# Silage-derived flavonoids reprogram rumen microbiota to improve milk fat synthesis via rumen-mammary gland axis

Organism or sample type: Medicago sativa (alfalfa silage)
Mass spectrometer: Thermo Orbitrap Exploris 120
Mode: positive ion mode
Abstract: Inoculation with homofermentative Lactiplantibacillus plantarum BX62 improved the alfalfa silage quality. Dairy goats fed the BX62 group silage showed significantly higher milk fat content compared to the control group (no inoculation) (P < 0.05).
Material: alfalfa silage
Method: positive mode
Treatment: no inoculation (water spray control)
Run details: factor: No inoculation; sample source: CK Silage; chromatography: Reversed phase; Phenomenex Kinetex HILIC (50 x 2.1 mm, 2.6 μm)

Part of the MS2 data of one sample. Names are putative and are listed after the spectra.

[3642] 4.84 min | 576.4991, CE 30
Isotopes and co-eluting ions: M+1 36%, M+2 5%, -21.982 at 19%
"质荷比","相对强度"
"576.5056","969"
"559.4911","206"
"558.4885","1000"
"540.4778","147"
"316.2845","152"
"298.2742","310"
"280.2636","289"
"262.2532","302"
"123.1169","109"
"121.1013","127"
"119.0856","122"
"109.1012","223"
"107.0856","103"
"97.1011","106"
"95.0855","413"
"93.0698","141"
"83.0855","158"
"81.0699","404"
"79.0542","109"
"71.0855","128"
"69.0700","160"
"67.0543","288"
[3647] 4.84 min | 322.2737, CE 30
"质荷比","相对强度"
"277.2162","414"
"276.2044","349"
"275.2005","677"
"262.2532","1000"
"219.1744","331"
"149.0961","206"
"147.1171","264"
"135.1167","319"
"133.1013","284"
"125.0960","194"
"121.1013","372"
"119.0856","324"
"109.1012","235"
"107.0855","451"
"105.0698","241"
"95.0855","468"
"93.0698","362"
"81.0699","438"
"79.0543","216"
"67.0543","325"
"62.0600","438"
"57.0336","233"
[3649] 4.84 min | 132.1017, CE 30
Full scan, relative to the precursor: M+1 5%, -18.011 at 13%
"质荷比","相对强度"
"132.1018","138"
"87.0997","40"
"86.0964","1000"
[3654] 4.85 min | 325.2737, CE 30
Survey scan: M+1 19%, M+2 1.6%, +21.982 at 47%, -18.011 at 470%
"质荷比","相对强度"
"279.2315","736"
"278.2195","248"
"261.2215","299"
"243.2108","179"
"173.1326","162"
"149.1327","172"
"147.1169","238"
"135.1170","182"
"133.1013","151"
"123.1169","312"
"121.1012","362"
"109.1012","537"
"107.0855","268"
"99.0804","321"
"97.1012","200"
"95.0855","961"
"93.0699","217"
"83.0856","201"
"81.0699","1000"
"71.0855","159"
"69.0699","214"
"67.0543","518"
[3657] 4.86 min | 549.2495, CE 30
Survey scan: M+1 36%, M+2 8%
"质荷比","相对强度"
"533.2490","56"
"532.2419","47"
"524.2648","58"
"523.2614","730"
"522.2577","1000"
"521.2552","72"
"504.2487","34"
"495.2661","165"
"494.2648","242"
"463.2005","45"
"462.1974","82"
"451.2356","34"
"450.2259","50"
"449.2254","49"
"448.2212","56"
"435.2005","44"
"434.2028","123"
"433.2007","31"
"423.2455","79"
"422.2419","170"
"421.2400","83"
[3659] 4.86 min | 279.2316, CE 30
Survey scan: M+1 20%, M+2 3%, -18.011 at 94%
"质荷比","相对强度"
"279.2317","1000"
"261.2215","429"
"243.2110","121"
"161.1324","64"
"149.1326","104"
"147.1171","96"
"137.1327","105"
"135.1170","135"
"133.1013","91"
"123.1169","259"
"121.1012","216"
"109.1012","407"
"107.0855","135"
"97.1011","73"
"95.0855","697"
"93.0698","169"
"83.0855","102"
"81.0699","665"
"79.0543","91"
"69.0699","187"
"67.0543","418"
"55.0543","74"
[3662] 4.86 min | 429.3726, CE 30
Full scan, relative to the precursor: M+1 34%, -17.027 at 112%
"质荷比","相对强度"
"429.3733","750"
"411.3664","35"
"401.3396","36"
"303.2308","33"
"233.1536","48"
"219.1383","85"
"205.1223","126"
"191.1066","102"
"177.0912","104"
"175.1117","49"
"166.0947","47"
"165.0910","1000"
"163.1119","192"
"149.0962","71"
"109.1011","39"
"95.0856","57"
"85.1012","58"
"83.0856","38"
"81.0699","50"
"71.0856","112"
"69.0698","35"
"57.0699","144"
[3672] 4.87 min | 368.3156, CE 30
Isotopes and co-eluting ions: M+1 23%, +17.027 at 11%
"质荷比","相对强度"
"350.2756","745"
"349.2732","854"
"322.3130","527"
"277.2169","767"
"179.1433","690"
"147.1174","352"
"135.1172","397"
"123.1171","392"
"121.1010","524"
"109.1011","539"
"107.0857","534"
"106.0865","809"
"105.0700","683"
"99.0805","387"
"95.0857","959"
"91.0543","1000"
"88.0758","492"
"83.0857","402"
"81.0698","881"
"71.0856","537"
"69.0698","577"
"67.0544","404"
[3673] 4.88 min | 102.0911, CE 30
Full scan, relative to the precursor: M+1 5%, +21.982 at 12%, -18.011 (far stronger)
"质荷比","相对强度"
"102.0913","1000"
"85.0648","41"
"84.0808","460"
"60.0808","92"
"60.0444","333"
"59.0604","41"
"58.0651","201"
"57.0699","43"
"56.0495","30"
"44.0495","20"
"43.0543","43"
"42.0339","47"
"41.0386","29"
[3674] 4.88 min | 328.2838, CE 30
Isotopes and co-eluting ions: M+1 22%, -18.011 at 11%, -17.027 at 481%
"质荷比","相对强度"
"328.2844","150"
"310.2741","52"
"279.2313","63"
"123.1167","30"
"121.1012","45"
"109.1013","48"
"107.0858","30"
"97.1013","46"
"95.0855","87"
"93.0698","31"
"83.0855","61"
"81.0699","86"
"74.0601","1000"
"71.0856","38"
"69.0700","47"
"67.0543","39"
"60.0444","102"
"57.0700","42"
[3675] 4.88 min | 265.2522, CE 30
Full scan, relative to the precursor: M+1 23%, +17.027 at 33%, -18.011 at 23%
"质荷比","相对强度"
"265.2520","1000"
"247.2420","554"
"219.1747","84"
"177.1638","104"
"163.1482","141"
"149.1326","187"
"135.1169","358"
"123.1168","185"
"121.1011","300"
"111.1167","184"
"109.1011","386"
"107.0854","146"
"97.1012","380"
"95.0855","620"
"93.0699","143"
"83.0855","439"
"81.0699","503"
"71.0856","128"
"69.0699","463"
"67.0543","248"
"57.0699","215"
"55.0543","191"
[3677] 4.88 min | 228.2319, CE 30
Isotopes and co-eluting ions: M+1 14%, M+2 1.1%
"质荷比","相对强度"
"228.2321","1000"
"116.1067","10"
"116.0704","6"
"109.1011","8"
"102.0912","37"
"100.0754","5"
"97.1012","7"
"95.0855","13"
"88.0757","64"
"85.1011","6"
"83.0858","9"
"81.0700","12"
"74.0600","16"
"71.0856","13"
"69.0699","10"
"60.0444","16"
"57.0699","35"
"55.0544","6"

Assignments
3642 (576.4991): Unassigned.
3647 (322.2737): Composition C20H36NO2+; not identified further.
Peak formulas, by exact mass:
57.0336 C3H5O+
67.0543 C5H7+
79.0543 C6H7+
81.0699 C6H9+
93.0698 C7H9+
95.0855 C7H11+
105.0698 C8H9+
107.0855 C8H11+
109.1012 C8H13+
119.0856 C9H11+
121.1013 C9H13+
125.0960 C8H13O+
133.1013 C10H13+
135.1167 C10H15+
147.1171 C11H15+
149.0961 C10H13O+
219.1744 C15H23O+
262.2532 C18H32N+
277.2162 C18H29O2+
3649 (132.1017): Composition C6H14NO2+; not identified further. Likely class: Carboxylic acids and derivatives. Possibly formed in the source.
Peak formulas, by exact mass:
86.0964 C5H12N+
132.1018 C6H14NO2+ precursor
3654 (325.2737): Composition C20H37O3+; not identified further. Likely class: Fatty Acyls.
Peak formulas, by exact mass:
67.0543 C5H7+
69.0699 C5H9+
71.0855 C5H11+
81.0699 C6H9+
83.0856 C6H11+
93.0699 C7H9+
95.0855 C7H11+
97.1012 C7H13+
99.0804 C6H11O+
107.0855 C8H11+
109.1012 C8H13+
121.1012 C9H13+
123.1169 C9H15+
133.1013 C10H13+
135.1170 C10H15+
147.1169 C11H15+
149.1327 C11H17+
173.1326 C13H17+
243.2108 C18H27+
261.2215 C18H29O+
279.2315 C18H31O2+
3657 (549.2495): Not annotated.
3659 (279.2316): Composition C18H31O2+; not identified further. Likely class: Fatty Acyls. Possibly formed in the source.
Peak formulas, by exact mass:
55.0543 C4H7+
67.0543 C5H7+
69.0699 C5H9+
79.0543 C6H7+
81.0699 C6H9+
83.0855 C6H11+
93.0698 C7H9+
95.0855 C7H11+
97.1011 C7H13+
107.0855 C8H11+
109.1012 C8H13+
121.1012 C9H13+
123.1169 C9H15+
133.1013 C10H13+
135.1170 C10H15+
137.1327 C10H17+
147.1171 C11H15+
149.1326 C11H17+
161.1324 C12H17+
243.2110 C18H27+
261.2215 C18H29O+
279.2317 C18H31O2+ precursor
3662 (429.3726): Composition C29H49O2+; not identified further.
Peak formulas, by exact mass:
57.0699 C4H9+
71.0856 C5H11+
81.0699 C6H9+
85.1012 C6H13+
95.0856 C7H11+
149.0962 C10H13O+
163.1119 C11H15O+
165.0910 C10H13O2+
175.1117 C12H15O+
177.0912 C11H13O2+
191.1066 C12H15O2+
205.1223 C13H17O2+
219.1383 C14H19O2+
233.1536 C15H21O2+
429.3733 C29H49O2+ precursor
3672 (368.3156): Composition C22H42NO3+; not identified further.
Peak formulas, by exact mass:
67.0544 C5H7+
69.0698 C5H9+
71.0856 C5H11+
81.0698 C6H9+
83.0857 C6H11+
91.0543 C7H7+
95.0857 C7H11+
99.0805 C6H11O+
105.0700 C8H9+
107.0857 C8H11+
109.1011 C8H13+
121.1010 C9H13+
123.1171 C9H15+
135.1172 C10H15+
147.1174 C11H15+
179.1433 C12H19O+
3673 (102.0911): Composition C5H12NO+; not identified further. Possibly formed in the source.
Peak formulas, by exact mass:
41.0386 C3H5+
42.0339 C2H4N+
43.0543 C3H7+
44.0495 C2H6N+
56.0495 C3H6N+
57.0699 C4H9+
58.0651 C3H8N+
60.0444 C2H6NO+
60.0808 C3H10N+
84.0808 C5H10N+
85.0648 C5H9O+
102.0913 C5H12NO+ precursor
3674 (328.2838): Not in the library, but it fragments like 3-hydroxyhexadecanoyl glycine (CCCCCCCCCCCCCC(O)CC(=O)NCC(=O)O) offset by -1.9793 = +CH2 -O. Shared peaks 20, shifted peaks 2. So [M+H]+ of C19H37NO3. The link is tentative.
Peak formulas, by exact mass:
57.0700 C4H9+
67.0543 C5H7+
69.0700 C5H9+
71.0856 C5H11+
74.0601 C3H8NO+
81.0699 C6H9+
83.0855 C6H11+
93.0698 C7H9+
95.0855 C7H11+
97.1013 C7H13+
107.0858 C8H11+
109.1013 C8H13+
121.1012 C9H13+
123.1167 C9H15+
310.2741 C19H36NO2+
328.2844 C19H38NO3+ precursor
3675 (265.2522): Composition C18H33O+; not identified further. Likely class: Fatty Acyls.
Peak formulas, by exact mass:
55.0543 C4H7+
57.0699 C4H9+
67.0543 C5H7+
69.0699 C5H9+
71.0856 C5H11+
81.0699 C6H9+
83.0855 C6H11+
93.0699 C7H9+
95.0855 C7H11+
97.1012 C7H13+
107.0854 C8H11+
109.1011 C8H13+
111.1167 C8H15+
121.1011 C9H13+
123.1168 C9H15+
135.1169 C10H15+
149.1326 C11H17+
163.1482 C12H19+
177.1638 C13H21+
247.2420 C18H31+
265.2520 C18H33O+ precursor
3677 (228.2319): [M+H]+ of C14H29NO: Tetradecanamide, CCCCCCCCCCCCCC(N)=O, or an isomer much like it. Likely class: Fatty Acyls.
Peak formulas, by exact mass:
55.0544 C4H7+
57.0699 C4H9+
60.0444 C2H6NO+
69.0699 C5H9+
71.0856 C5H11+
74.0600 C3H8NO+
81.0700 C6H9+
83.0858 C6H11+
85.1011 C6H13+
88.0757 C4H10NO+
95.0855 C7H11+
97.1012 C7H13+
100.0754 C5H10NO+
102.0912 C5H12NO+
109.1011 C8H13+
116.1067 C6H14NO+
228.2321 C14H30NO+ precursor
Ranked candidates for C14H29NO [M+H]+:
Tetradecanamide, CCCCCCCCCCCCCC(N)=O (0.92)
not listed (0.08)
